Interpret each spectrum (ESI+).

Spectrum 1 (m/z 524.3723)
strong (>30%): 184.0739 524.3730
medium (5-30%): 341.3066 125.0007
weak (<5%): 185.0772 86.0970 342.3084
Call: The ion is C26H55NO7P+. Observed at 8.0 min.
Assigned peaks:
  524.3730 precursor
  341.3066 C21H41O3+
  184.0739 C5H15NO4P+
  125.0007 C2H6O4P+

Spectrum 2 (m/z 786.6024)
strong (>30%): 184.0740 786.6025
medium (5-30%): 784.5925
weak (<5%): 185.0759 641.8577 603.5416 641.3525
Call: Level 3: PC 36:2 | C44H84NO8P | [M+H]+. Sum composition; the individual chains are not resolved. Observed at 8.3 min.
Assigned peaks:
  786.6025 precursor
  184.0740 C5H15NO4P+

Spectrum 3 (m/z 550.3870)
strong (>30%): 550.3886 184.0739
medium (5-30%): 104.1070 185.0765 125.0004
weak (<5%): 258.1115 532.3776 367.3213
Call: LPC 20:1, C28H56NO7P, [M+H]+; lysophosphatidylcholine by its class-specific fragments. Observed at 8.4 min.
Assigned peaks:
  550.3886 precursor
  258.1115 C8H21NO6P+
  184.0739 C5H15NO4P+
  125.0004 C2H6O4P+
  104.1070 C5H14NO+

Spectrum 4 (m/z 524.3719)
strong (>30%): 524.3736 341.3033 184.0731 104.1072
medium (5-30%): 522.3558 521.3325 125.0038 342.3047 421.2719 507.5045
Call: Level 3: LPC 18:0 | C26H54NO7P | [M+H]+. The spectrum gives chain length, not branching or attachment site. Observed at 8.4 min.
Assigned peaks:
  524.3736 precursor
  421.2719 C21H42O6P+
  184.0731 C5H15NO4P+
  104.1072 C5H14NO+

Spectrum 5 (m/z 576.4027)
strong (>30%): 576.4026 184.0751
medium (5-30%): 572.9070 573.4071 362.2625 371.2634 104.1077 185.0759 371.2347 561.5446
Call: [M+H]+ of LPC 22:2, C30H58NO7P (rule-based lipid annotation). Double-bond position and branching are not determined. Observed at 8.7 min.
Assigned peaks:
  576.4026 precursor
  371.2347 C20H36O4P+
  104.1077 C5H14NO+

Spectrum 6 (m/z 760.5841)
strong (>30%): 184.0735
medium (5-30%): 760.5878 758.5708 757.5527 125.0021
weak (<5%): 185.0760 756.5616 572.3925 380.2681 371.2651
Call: phosphatidylcholine; PC 34:1; C42H82NO8P; [M+H]+. Observed at 8.7 min.
Assigned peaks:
  760.5878 precursor
  184.0735 C5H15NO4P+

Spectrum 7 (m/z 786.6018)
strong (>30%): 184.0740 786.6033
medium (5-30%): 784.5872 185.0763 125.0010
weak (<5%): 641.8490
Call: PC 36:2, C44H84NO8P, [M+H]+; phosphatidylcholine by its class-specific fragments. Sum composition; the individual chains are not resolved. Observed at 8.9 min.
Assigned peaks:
  786.6033 precursor
  184.0740 C5H15NO4P+
  125.0010 C2H6O4P+

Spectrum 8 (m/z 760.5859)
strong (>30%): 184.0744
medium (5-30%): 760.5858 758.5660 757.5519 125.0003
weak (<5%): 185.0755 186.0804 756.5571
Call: [M+H]+ of PC 34:1, C42H82NO8P (rule-based lipid annotation). Sum composition; the individual chains are not resolved. Observed at 9.1 min.
Assigned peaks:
  760.5858 precursor
  184.0744 C5H15NO4P+
  125.0003 C2H6O4P+

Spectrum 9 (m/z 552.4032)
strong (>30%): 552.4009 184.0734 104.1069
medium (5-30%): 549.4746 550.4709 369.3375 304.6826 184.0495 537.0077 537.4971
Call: Lipid: LPC 20:0 (C28H58NO7P, [M+H]+). Branching and the place of the chain on the backbone are not determined. Observed at 9.2 min.
Assigned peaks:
  552.4009 precursor
  369.3375 C23H45O3+
  184.0734 C5H15NO4P+
  104.1069 C5H14NO+

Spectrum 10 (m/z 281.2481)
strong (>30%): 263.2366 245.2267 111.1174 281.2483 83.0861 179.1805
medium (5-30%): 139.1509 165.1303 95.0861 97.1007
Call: The ion is C18H33O2+. Observed at 9.5 min.
Assigned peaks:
  281.2483 precursor
  263.2366 C18H31O+
  245.2267 C18H29+
  179.1805 C13H23+
  111.1174 C8H15+
  97.1007 C7H13+
  95.0861 C7H11+
  83.0861 C6H11+

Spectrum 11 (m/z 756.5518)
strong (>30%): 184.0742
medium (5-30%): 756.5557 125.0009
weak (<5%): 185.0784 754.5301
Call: phosphatidylcholine; PC 34:3; C42H78NO8P; [M+H]+. Observed at 9.8 min.
Assigned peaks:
  756.5557 precursor
  184.0742 C5H15NO4P+
  125.0009 C2H6O4P+

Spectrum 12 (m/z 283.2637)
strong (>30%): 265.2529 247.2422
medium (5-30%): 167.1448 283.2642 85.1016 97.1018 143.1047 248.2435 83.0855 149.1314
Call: The ion is C18H35O2+. Observed at 10.2 min.
Assigned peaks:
  283.2642 precursor
  265.2529 C18H33O+
  247.2422 C18H31+
  97.1018 C7H13+
  85.1016 C6H13+
  83.0855 C6H11+

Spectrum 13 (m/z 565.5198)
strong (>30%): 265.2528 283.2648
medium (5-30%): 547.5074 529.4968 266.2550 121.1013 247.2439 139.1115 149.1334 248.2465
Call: The ion is C36H69O4+. Observed at 10.2 min.
Assigned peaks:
  547.5074 C36H67O3+
  529.4968 C36H65O2+
  283.2648 C18H35O2+
  265.2528 C18H33O+
  247.2439 C18H31+
  149.1334 C11H17+
  139.1115 C9H15O+
  121.1013 C9H13+

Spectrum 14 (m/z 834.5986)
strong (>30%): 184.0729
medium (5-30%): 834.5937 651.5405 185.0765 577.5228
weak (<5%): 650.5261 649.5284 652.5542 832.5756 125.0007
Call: Lipid: PC 40:6 (C48H84NO8P, [M+H]+). Observed at 10.3 min.
Assigned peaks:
  834.5937 precursor
  184.0729 C5H15NO4P+

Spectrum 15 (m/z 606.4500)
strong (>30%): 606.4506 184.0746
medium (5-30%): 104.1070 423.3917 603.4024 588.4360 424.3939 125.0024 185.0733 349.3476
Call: Fragments are those of a lysophosphatidylcholine. Mass fits LPC 24:1, C32H64NO7P, as [M+H]+. Observed at 10.4 min.
Assigned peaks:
  606.4506 precursor
  349.3476 C24H45O+
  184.0746 C5H15NO4P+
  104.1070 C5H14NO+

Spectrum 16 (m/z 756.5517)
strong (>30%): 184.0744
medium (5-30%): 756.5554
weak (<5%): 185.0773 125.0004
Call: Ion C42H79NO8P+, likely [M+H]+ of C42H78NO8P; structure open. Observed at 10.4 min.
Assigned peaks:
  756.5554 precursor
  184.0744 C5H15NO4P+
  125.0004 C2H6O4P+

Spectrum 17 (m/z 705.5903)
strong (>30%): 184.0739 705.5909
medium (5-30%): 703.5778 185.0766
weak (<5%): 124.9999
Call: Level 3: SM 34:0;O2 | C39H81N2O6P | [M+H]+. Sum composition; the individual chains are not resolved. Observed at 10.7 min.
Assigned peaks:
  705.5909 precursor
  184.0739 C5H15NO4P+

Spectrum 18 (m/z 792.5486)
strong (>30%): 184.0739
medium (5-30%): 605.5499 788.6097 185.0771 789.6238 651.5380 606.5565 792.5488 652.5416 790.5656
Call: [M+H]+ of PE 40:6, C45H78NO8P. Observed at 10.7 min.
Assigned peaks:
  792.5488 precursor
  651.5380 C43H71O4+
  605.5499 C39H73O4+
  184.0739 C5H15NO4P+

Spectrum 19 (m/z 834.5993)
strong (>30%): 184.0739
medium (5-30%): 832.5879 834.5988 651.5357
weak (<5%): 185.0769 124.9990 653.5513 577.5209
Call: [M+H]+ of PC 40:6, C48H84NO8P (rule-based lipid annotation). Observed at 10.8 min.
Assigned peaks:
  834.5988 precursor
  184.0739 C5H15NO4P+

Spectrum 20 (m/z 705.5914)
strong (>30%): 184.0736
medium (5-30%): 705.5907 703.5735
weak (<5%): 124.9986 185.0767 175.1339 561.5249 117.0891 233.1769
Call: [M+H]+ of SM 34:0;O2, C39H81N2O6P (rule-based lipid annotation). Observed at 11.2 min.
Assigned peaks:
  705.5907 precursor
  184.0736 C5H15NO4P+
  124.9986 C4HN2O3+

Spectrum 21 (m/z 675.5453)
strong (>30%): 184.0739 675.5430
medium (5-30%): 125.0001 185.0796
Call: sphingomyelin; SM 32:1;O2; C37H75N2O6P; [M+H]+. Sum composition; the individual chains are not resolved. Observed at 11.2 min.
Assigned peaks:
  675.5430 precursor
  184.0739 C5H15NO4P+
  125.0001 C2H6O4P+

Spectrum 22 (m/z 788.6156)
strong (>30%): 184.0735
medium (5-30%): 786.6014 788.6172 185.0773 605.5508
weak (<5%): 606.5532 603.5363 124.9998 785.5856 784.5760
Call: phosphatidylcholine; PC 36:1; C44H86NO8P; [M+H]+. Sum composition; the individual chains are not resolved. Observed at 11.4 min.
Assigned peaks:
  788.6172 precursor
  605.5508 C39H73O4+
  184.0735 C5H15NO4P+

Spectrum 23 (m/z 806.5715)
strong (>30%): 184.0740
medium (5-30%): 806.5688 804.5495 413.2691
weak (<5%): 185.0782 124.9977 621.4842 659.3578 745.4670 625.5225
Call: Lipid: PC 38:6 (C46H80NO8P, [M+H]+). Observed at 11.4 min.
Assigned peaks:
  806.5688 precursor
  184.0740 C5H15NO4P+

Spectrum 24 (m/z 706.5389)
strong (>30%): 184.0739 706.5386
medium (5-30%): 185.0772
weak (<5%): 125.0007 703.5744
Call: [M+H]+ of PC 30:0, C38H76NO8P (rule-based lipid annotation). Only the total of carbons and double bonds is known. Observed at 11.4 min.
Assigned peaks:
  706.5386 precursor
  184.0739 C5H15NO4P+

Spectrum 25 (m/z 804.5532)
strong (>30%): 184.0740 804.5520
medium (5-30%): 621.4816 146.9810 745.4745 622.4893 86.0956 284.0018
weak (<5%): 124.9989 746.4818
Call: [M+H]+ of PC 38:7, C46H78NO8P. Observed at 11.5 min.
Assigned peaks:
  804.5520 precursor
  184.0740 C5H15NO4P+

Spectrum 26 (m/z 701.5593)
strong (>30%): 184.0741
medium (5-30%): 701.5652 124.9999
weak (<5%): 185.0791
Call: Ion C39H78N2O6P+, likely [M+H]+ of C39H77N2O6P; structure open. Observed at 11.5 min.
Assigned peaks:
  701.5652 precursor
  184.0741 C5H15NO4P+
  124.9999 C2H6O4P+

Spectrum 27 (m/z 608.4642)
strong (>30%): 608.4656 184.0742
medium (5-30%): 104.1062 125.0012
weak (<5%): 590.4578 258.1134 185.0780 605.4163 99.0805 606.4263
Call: [M+H]+ of LPC 24:0, C32H66NO7P (rule-based lipid annotation). Branching and the place of the chain on the backbone are not determined. Observed at 11.6 min.
Assigned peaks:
  608.4656 precursor
  590.4578 C32H65NO6P+
  184.0742 C5H15NO4P+
  99.0805 C6H11O+

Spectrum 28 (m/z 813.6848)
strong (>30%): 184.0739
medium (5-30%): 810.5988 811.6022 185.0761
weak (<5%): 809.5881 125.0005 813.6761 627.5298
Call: Lipid: SM 42:2;O2 (C47H93N2O6P, [M+H]+). Only the total of carbons and double bonds is known. Observed at 11.8 min.
Assigned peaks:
  184.0739 C5H15NO4P+
  125.0005 C2H6O4P+

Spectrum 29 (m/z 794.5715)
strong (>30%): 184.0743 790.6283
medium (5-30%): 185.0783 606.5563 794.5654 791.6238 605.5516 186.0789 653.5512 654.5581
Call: The ion is C45H81NO8P+. Observed at 12.0 min.
Assigned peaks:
  794.5654 precursor
  654.5581 C39H77NO4P+
  653.5512 C43H73O4+
  605.5516 C39H73O4+
  184.0743 C5H15NO4P+

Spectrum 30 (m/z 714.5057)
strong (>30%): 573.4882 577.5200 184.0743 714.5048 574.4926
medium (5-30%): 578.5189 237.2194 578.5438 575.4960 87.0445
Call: The ion is C39H73NO8P+. Observed at 12.3 min.
Assigned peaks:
  714.5048 precursor
  577.5200 C37H69O4+
  573.4882 C37H65O4+
  184.0743 C5H15NO4P+
  87.0445 C4H7O2+

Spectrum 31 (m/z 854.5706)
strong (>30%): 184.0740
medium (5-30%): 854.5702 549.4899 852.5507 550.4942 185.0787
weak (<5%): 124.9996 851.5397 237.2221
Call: Lipid: PC 42:10 (C50H80NO8P, [M+H]+). Observed at 12.4 min.
Assigned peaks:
  854.5702 precursor
  549.4899 C35H65O4+
  184.0740 C5H15NO4P+
  124.9996 C2H6O4P+

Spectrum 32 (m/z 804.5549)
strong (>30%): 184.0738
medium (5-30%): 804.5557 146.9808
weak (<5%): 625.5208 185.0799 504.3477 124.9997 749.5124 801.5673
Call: [M+H]+ of PC 38:7, C46H78NO8P. Observed at 12.4 min.
Assigned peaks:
  804.5557 precursor
  184.0738 C5H15NO4P+

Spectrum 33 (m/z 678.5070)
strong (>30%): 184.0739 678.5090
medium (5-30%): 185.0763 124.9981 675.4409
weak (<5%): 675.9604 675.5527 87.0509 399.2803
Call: Level 3: PC 28:0 | C36H72NO8P | [M+H]+. Only the total of carbons and double bonds is known. Observed at 12.6 min.
Assigned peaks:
  678.5090 precursor
  184.0739 C5H15NO4P+

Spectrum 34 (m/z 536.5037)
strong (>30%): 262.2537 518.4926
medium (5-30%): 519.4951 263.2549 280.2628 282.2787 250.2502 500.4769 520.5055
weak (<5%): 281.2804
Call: Ion C34H66NO3+, likely [M+H]+ of C34H65NO3; structure open. Observed at 13.0 min.
Assigned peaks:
  518.4926 C34H64NO2+
  282.2787 C18H36NO+
  280.2628 C18H34NO+
  262.2537 C18H32N+

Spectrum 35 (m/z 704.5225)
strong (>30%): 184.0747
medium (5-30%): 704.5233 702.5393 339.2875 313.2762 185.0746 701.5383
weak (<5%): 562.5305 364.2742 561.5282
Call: phosphatidylcholine; PC 30:1; C38H74NO8P; [M+H]+. Sum composition; the individual chains are not resolved. Observed at 13.1 min.
Assigned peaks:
  704.5233 precursor
  313.2762 C19H37O3+
  184.0747 C5H15NO4P+

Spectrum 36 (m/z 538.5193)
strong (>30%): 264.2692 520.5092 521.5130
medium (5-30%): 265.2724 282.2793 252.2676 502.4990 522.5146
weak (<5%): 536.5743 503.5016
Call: Level 3: Cer 18:1;O2/16:0 | C34H67NO3 | [M+H]+. Double-bond positions are not determined. Observed at 13.6 min.
Assigned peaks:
  520.5092 C34H66NO2+
  502.4990 C34H64NO+
  282.2793 C18H36NO+
  264.2692 C18H34N+

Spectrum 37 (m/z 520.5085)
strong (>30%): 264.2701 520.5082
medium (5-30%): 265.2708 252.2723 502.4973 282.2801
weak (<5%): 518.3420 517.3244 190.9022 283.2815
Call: The ion is C34H66NO2+. Another ion of the same compound would help confirm this. Observed at 13.6 min.
Assigned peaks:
  520.5082 precursor
  502.4973 C34H64NO+
  282.2801 C18H36NO+
  264.2701 C18H34N+

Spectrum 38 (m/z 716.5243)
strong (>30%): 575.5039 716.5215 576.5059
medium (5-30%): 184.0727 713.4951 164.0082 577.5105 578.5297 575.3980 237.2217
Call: The ion is C39H75NO8P+. Class: Glycerophospholipids. Observed at 13.8 min.
Assigned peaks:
  716.5215 precursor
  575.5039 C37H67O4+
  237.2217 C16H29O+
  184.0727 C5H15NO4P+

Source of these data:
Source: Mus musculus
MS platform: Bruker impact HD (Q-TOF)
Preparation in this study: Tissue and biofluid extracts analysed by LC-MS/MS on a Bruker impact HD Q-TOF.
Study design: Metabolomics of maternal and fetal tissues and biofluids in a mouse maternal immune stimulation (MIA) model at embryonic day 17.5. Dams were injected with saline or poly(I:C), and many organs were sampled to study the fetomaternal metabolome and the microbiome's role.
Material: fetal intestine
Treatment: poly(I:C) (maternal immune stimulation)
Time: embryonic day 17.5
Study: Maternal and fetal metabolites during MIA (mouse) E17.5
